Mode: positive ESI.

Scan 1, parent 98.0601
major [> 15 %]: 98.060 [C5H8NO+ (precursor)] 55.055 [C4H7+ loss of HNCO]
minor [≤ 15 %]: 70.065 [C4H8N+ loss of CO] 81.034 [C5H5O+ loss of NH3] 69.034 [C4H5O+ loss of CH3N] 55.018 [C3H3O+ loss of C2H5N] 71.069 56.050 [C3H6N+ loss of C2H2O] 53.039 [C4H5+ loss of CH3NO] 81.070 80.050 [C5H6N+ loss of H2O]
Annotation: Composition C5H8NO+; not identified further. Estimated probability 1.00. Eluted at 5.9 min.

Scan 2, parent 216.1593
major [> 15 %]: 130.123 [C7H16NO+ loss of C4H6O2] 216.160 [C11H22NO3+ (precursor)] 86.097 [C5H12N+] 143.070 [C7H11O3+ loss of C4H11N] 69.034 [C4H5O+]
minor [≤ 15 %]: 112.112 [C7H14N+] 87.044 [C4H7O2+]
Annotation: Likely formula C11H21NO3 ([M+H]+, ion C11H22NO3+). Estimated probability 0.98. Eluted at 6.3 min.
Structure candidates for C11H21NO3 [M+H]+, most likely first: 9% [3-(butylamino)-2-hydroxypropyl] 2-methylprop-2-enoate, C=C(C)C(=O)OCC(O)CNCCCC | 4% [3-(diethylamino)-2-hydroxypropyl] 2-methylprop-2-enoate, C=C(C)C(=O)OCC(O)CN(CC)CC | 87% not listed

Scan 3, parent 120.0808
major [> 15 %]: 120.081 [C8H10N+ (precursor)] 103.054 [C8H7+ loss of NH3]
minor [≤ 15 %]: 93.070 [C7H9+ loss of HCN] 92.058 92.050 [C6H6N+ loss of C2H4] 91.054 [C7H7+ loss of CH3N] 65.039 [C5H5+ loss of C3H5N] 55.935 90.948 74.060 72.937 95.049
Annotation: Composition C8H10N+; not identified further. Likely class: Organonitrogen compounds. Possibly formed in the source. Estimated probability 1.00. Eluted at 6.3 min.

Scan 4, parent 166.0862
major [> 15 %]: 120.081 [C8H10N+ phenylalanine immonium] 166.087 [C9H12NO2+ (precursor)]
minor [≤ 15 %]: 148.076
Annotation: Phenylalanine, NC(Cc1ccccc1)C(=O)O; C9H11NO2, [M+H]+. No standard was run. Likely class: Carboxylic acids and derivatives. Estimated probability 0.93. Eluted at 6.3 min.
Structure candidates for C9H11NO2 [M+H]+, most likely first: 93% Phenylalanine, NC(Cc1ccccc1)C(=O)O | 7% not listed

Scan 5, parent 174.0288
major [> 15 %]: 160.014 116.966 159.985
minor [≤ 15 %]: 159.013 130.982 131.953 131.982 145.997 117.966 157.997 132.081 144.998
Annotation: Not annotated. Eluted at 6.8 min.

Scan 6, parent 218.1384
major [> 15 %]: 218.139 [C10H20NO4+ (precursor)] 114.091 [C6H12NO+] 132.102 [C6H14NO2+ loss of C4H6O2] 143.070 [C7H11O3+ loss of C3H9NO] 200.128 [C10H18NO3+ loss of H2O] 69.034 [C4H5O+]
minor [≤ 15 %]: 88.076 [C4H10NO+] 96.081 [C6H10N+] 156.074 70.065 [C4H8N+] 56.050 [C3H6N+] 182.118 [C10H16NO2+ loss of 2 H2O] 158.017 72.081 174.084 155.070 203.912
Annotation: Composition C10H20NO4+; not identified further. Estimated probability 1.00. Eluted at 7.0 min.

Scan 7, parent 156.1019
major [> 15 %]: 138.092 [C8H12NO+ loss of H2O] 156.102 [C8H14NO2+ (precursor)] 139.076 [C8H11O2+ loss of NH3] 97.065 [C6H9O+ loss of C2H5NO] 93.070 [C7H9+ loss of CH5NO2] 111.081 [C7H11O+ loss of CH3NO] 121.065 [C8H9O+ loss of H2O + NH3] 119.073 [C8H9N+•] 58.065 [C3H8N+ loss of C5H6O2] 95.049 [C6H7O+ loss of C2H7NO] 95.086 [C7H11+ loss of CH3NO2]
minor [≤ 15 %]: 118.065 79.054 [C6H7+ loss of C2H7NO2] 110.097 [C7H12N+ loss of CH2O2] 105.964 110.071 123.975 55.055 [C4H7+] 109.967 129.986 90.948 69.070 [C5H9+ loss of C3H5NO2] 104.964 72.045 [C3H6NO+ loss of C5H8O] 70.065 [C4H8N+ loss of C4H6O2] 57.034 [C3H5O+ loss of C5H9NO] 96.081 [C6H10N+ loss of C2H4O2] 60.044 [C2H6NO+ loss of C6H8O]
Annotation: Composition C8H14NO2+; not identified further. Estimated probability 0.95. Eluted at 7.6 min.

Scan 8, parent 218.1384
major [> 15 %]: 200.128 [C10H18NO3+ loss of H2O] 132.102 [C6H14NO2+ loss of C4H6O2] 69.034 [C4H5O+] 218.139 [C10H20NO4+ (precursor)] 114.092 [C6H12NO+] 127.075 [C7H11O2+ loss of C3H9NO2] 88.076 [C4H10NO+] 143.070 [C7H11O3+ loss of C3H9NO]
minor [≤ 15 %]: 70.065 [C4H8N+] 156.074 96.081 [C6H10N+] 72.081 [C4H10N+] 56.050 [C3H6N+] 158.017 174.085 84.081 182.118 155.070 58.065
Annotation: Composition C10H20NO4+; not identified further. Estimated probability 1.00. Eluted at 8.1 min.

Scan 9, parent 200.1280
major [> 15 %]: 200.128 [C10H18NO3+ (precursor)]
minor [≤ 15 %]: 69.034 [C4H5O+] 114.092 [C6H12NO+ loss of C4H6O2] 154.042 70.065 [C4H8N+] 88.076 [C4H10NO+] 143.071 [C7H11O3+ loss of C3H7N] 96.081 [C6H10N+] 182.118 [C10H16NO2+ loss of H2O] 56.050 [C3H6N+] 102.092 [C5H12NO+ loss of C5H6O2] 126.092 [C7H12NO+ loss of C3H6O2] 127.075 [C7H11O2+ loss of C3H7NO] 142.086 [C7H12NO2+ loss of C3H6O] 57.070 [C4H9+] 72.081 [C4H10N+] 74.097 [C4H12N+] 186.024 84.081 [C5H10N+] 102.055 [C4H8NO2+ loss of C6H10O] 74.060 [C3H8NO+] 58.065 [C3H8N+] 110.097 [C7H12N+ loss of C3H6O3] 69.070 [C5H9+] 116.107 [C6H14NO+ loss of C4H4O2] 138.092 [C8H12NO+ loss of C2H6O2] 71.086 [C5H11+] 83.086 [C6H11+]
Annotation: Composition C10H18NO3+; not identified further. Estimated probability 0.99. Eluted at 8.1 min.

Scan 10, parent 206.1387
major [> 15 %]: 76.076 [C3H10NO+] 206.139 [C9H20NO4+ (precursor)] 188.128 [C9H18NO3+ loss of H2O] 102.055 [C4H8NO2+ (*C(=O)NCCCO)] 170.118 [C9H16NO2+ loss of 2 H2O]
minor [≤ 15 %]: 58.065 [C3H8N+] 74.024 [C2H4NO2+] 103.075 [C5H11O2+ (*C(O)C(C)(C)CO)] 116.053 85.065 [C5H9O+]
Annotation: Level 2: Dexpanthenol | C9H19NO4 | [M+H]+ | CC(C)(CO)C(O)C(=O)NCCCO. Belongs to Lipids and lipid-like molecules / Fatty Acyls. Eluted at 8.3 min.

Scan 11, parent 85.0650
major [> 15 %]: 85.065 [C5H9O+ (precursor)] 67.054 [C5H7+ loss of H2O] 57.070 [C4H9+ loss of CO] 56.965
minor [≤ 15 %]: 57.034 [C3H5O+ loss of C2H4] 55.055 [C4H7+ loss of CH2O] 68.050 53.003 65.039 56.050 71.952 70.044 82.970
Annotation: Likely formula C5H8O ([M+H]+, ion C5H9O+). Estimated probability 0.96. Eluted at 8.4 min.
Structure candidates for C5H8O [M+H]+, most likely first: 12% Cyclopentanone, O=C1CCCC1 | 88% not listed

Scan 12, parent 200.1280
major [> 15 %]: 200.128 [C10H18NO3+ (precursor)]
minor [≤ 15 %]: 69.034 [C4H5O+] 114.092 [C6H12NO+ loss of C4H6O2] 154.042 70.065 [C4H8N+] 88.076 [C4H10NO+] 182.118 [C10H16NO2+ loss of H2O] 143.071 [C7H11O3+ loss of C3H7N] 96.081 [C6H10N+] 127.075 [C7H11O2+ loss of C3H7NO] 102.092 [C5H12NO+ loss of C5H6O2] 56.050 [C3H6N+] 186.024 72.081 [C4H10N+] 126.091 [C7H12NO+ loss of C3H6O2] 57.070 [C4H9+] 74.096 [C4H12N+] 110.097 [C7H12N+ loss of C3H6O3] 142.087 [C7H12NO2+ loss of C3H6O] 102.055 [C4H8NO2+ loss of C6H10O] 138.092 [C8H12NO+ loss of C2H6O2] 74.060 [C3H8NO+] 69.070 [C5H9+] 71.086 [C5H11+] 57.034 [C3H5O+] 100.076 [C5H10NO+] 116.107 [C6H14NO+ loss of C4H4O2] 86.060 [C4H8NO+]
Annotation: Composition C10H18NO3+; not identified further. Estimated probability 0.99. Eluted at 8.4 min.

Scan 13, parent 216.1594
major [> 15 %]: 216.160 [C11H22NO3+ (precursor)] 130.123 [C7H16NO+ loss of C4H6O2] 112.112 [C7H14N+] 86.097 [C5H12N+]
minor [≤ 15 %]: 143.070 [C7H11O3+ loss of C4H11N] 69.034 [C4H5O+] 198.149 [C11H20NO2+ loss of H2O]
Annotation: Likely formula C11H21NO3 ([M+H]+, ion C11H22NO3+). Estimated probability 0.99. Eluted at 8.5 min.
Structure candidates for C11H21NO3 [M+H]+, most likely first: 14% [3-(butylamino)-2-hydroxypropyl] 2-methylprop-2-enoate, C=C(C)C(=O)OCC(O)CNCCCC | 4% [3-(diethylamino)-2-hydroxypropyl] 2-methylprop-2-enoate, C=C(C)C(=O)OCC(O)CN(CC)CC | 82% not listed

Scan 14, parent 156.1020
major [> 15 %]: 98.060 [C5H8NO+ loss of C3H6O] 156.102 [C8H14NO2+ (precursor)] 86.060 [C4H8NO+ loss of C4H6O]
minor [≤ 15 %]: 71.049 [C4H7O+ loss of C4H7NO]
Annotation: Composition C8H14NO2+; not identified further. Estimated probability 1.00. Eluted at 8.7 min.

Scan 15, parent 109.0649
major [> 15 %]: 67.054 [C5H7+ loss of C2H2O] 109.065 [C7H9O+ (precursor)] 81.070 [C6H9+ loss of CO] 79.054 [C6H7+ loss of CH2O]
minor [≤ 15 %]: 94.041 [C6H6O+•] 91.054 [C7H7+ loss of H2O] 55.055 [C4H7+ loss of C3H2O] 95.049 [C6H7O+ loss of CH2] 81.034 [C5H5O+ loss of C2H4] 69.070 53.039 107.086 107.049
Annotation: Composition C7H9O+; not identified further. Estimated probability 1.00. Eluted at 8.9 min.

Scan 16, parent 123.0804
major [> 15 %]: 123.081 [C8H11O+ (precursor)] 81.070 [C6H9+ loss of C2H2O] 95.086 [C7H11+ loss of CO]
minor [≤ 15 %]: 67.054 [C5H7+ loss of C3H4O] 90.948 72.937 106.944 95.049 [C6H7O+ loss of C2H4] 108.959 104.964 79.054 [C6H7+ loss of C2H4O] 108.057 [C7H8O+•] 80.050 105.070 [C8H9+ loss of H2O] 55.055 [C4H7+ loss of C4H4O] 93.070 [C7H9+ loss of CH2O] 96.044 60.938 102.948 57.070 77.941
Annotation: Likely formula C8H10O ([M+H]+, ion C8H11O+). Likely class: Phenols. Estimated probability 0.94. Eluted at 9.0 min.
Structure candidates for C8H10O [M+H]+, most likely first: 6% 3,4-Xylenol, Cc1ccc(O)cc1C | 4% 2-Methylbenzyl alcohol, Cc1ccccc1CO | 4% 2,4-dimethylphenol, Cc1ccc(O)c(C)c1 | 4% 4-Ethylphenol, CCc1ccc(O)cc1 | 4% 2,6-Xylenol, Cc1cccc(C)c1O | 78% not listed

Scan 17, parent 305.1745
major [> 15 %]: 213.128 [C15H17O+ loss of C3H8O3] 157.101 [C12H13+] 241.123 [C16H17O2+ loss of C2H8O2] 217.087 [C13H13O3+ loss of C5H12O] 199.112 [C14H15O+] 69.034 [C4H5O+] 185.133 [C14H17+] 227.107 [C15H15O2+ loss of C3H10O2] 245.082 199.076 143.086 [C11H11+] 231.102 [C14H15O3+ loss of C4H10O] 131.086 [C10H11+] 118.976 187.076 [C12H11O2+] 109.102 [C8H13+] 171.081 [C12H11O+] 218.232 75.916
Annotation: Composition C18H25O4+; not identified further. Estimated probability 0.96. Eluted at 9.0 min.
Structure candidates for C18H24O4 [M+H]+, most likely first: 31% COC(=O)C(C(=O)OC)=C1C=C2C=C(C)CCC2C(C)(C)C1 | 4% CCOC12CC3CCC(O)C4C=CC(C1=C(C)C(=O)O2)C34C (in silico) | 65% not listed

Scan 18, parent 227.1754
major [> 15 %]: 227.176 [C12H23N2O2+ (precursor)] 209.165 [C12H21N2O+ loss of H2O]
minor [≤ 15 %]: 199.112 96.081 [C6H10N+] 114.092 [C6H12NO+] 209.096 185.096 181.101 171.117 171.081 55.018 [C3H3O+] 144.998 69.034 [C4H5O+] 69.070 [C5H9+] 81.070 [C6H9+] 93.070 [C7H9+] 107.086 [C8H11+] 95.086 [C7H11+] 169.065 113.107 [C6H13N2+] 194.941 210.149 [C12H20NO2+ loss of NH3] 57.070 [C4H9+] 97.065 [C6H9O+] 159.014 212.952 109.102 [C8H13+] 167.070
Annotation: Composition C12H23N2O2+; not identified further. Estimated probability 0.98. Eluted at 9.0 min.

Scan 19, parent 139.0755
major [> 15 %]: 139.076 [C8H11O2+ (precursor)] 97.065 [C6H9O+ loss of C2H2O] 79.054 [C6H7+ loss of C2H4O2] 121.065 [C8H9O+ loss of H2O] 93.070 [C7H9+ loss of CH2O2] 69.034 [C4H5O+ loss of C4H6O]
minor [≤ 15 %]: 111.081 [C7H11O+ loss of CO] 121.040 83.049 [C5H7O+ loss of C3H4O] 95.086 [C7H11+ loss of CO2] 121.101 95.049 [C6H7O+ loss of C2H4O] 103.054 [C8H7+ loss of 2 H2O] 55.055 [C4H7+ loss of C4H4O2] 69.070 [C5H9+ loss of C3H2O2] 111.044 [C6H7O2+ loss of C2H4] 81.070 [C6H9+ loss of C2H2O2] 69.045 91.054 [C7H7+ loss of CH4O2] 55.018 [C3H3O+ loss of C5H8O] 67.054 [C5H7+ loss of C3H4O2] 121.029 97.028 71.049 57.034
Annotation: Composition C8H11O2+; not identified further. Estimated probability 1.00. Eluted at 9.1 min.

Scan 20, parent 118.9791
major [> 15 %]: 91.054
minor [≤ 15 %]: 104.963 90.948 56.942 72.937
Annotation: No annotation. Eluted at 9.3 min.

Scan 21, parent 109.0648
major [> 15 %]: 109.065 [C7H9O+ (precursor)] 67.054 [C5H7+ loss of C2H2O] 81.070 [C6H9+ loss of CO] 79.054 [C6H7+ loss of CH2O] 94.041 [C6H6O+•]
minor [≤ 15 %]: 55.055 [C4H7+ loss of C3H2O] 91.054 [C7H7+ loss of H2O] 95.049 [C6H7O+ loss of CH2] 53.039 [C4H5+ loss of C3H4O] 107.086 81.034 69.070 65.039 107.049
Annotation: Composition C7H9O+; not identified further. Estimated probability 1.00. Eluted at 9.4 min.

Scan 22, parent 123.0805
major [> 15 %]: 123.081 [C8H11O+ (precursor)] 81.070 [C6H9+ loss of C2H2O] 95.086 [C7H11+ loss of CO] 67.054 [C5H7+ loss of C3H4O]
minor [≤ 15 %]: 95.049 [C6H7O+ loss of C2H4] 72.937 106.944 79.054 [C6H7+ loss of C2H4O] 90.948 108.959 93.070 [C7H9+ loss of CH2O] 105.070 [C8H9+ loss of H2O] 104.964 108.057 80.050 55.055 [C4H7+ loss of C4H4O] 81.034 [C5H5O+ loss of C3H6] 96.045 57.070 [C4H9+ loss of C4H2O] 102.948 60.938 93.936 57.034
Annotation: Likely formula C8H10O ([M+H]+, ion C8H11O+). Likely class: Phenols. Estimated probability 0.96. Eluted at 9.4 min.
Structure candidates for C8H10O [M+H]+, most likely first: 6% 3,4-Xylenol, Cc1ccc(O)cc1C | 4% 2-Methylbenzyl alcohol, Cc1ccccc1CO | 4% 2,4-dimethylphenol, Cc1ccc(O)c(C)c1 | 4% 4-Ethylphenol, CCc1ccc(O)cc1 | 4% 2,6-Xylenol, Cc1cccc(C)c1O | 78% not listed

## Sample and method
Instrument: Q Exactive HF
Preparation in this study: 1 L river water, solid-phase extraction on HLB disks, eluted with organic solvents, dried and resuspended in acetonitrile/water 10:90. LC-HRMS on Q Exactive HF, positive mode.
Material: river surface water
Method: LC-HRMS Q Exactive HF, positive mode
Extract: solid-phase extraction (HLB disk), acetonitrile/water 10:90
Setting: river, Luxembourg monitoring
Dataset: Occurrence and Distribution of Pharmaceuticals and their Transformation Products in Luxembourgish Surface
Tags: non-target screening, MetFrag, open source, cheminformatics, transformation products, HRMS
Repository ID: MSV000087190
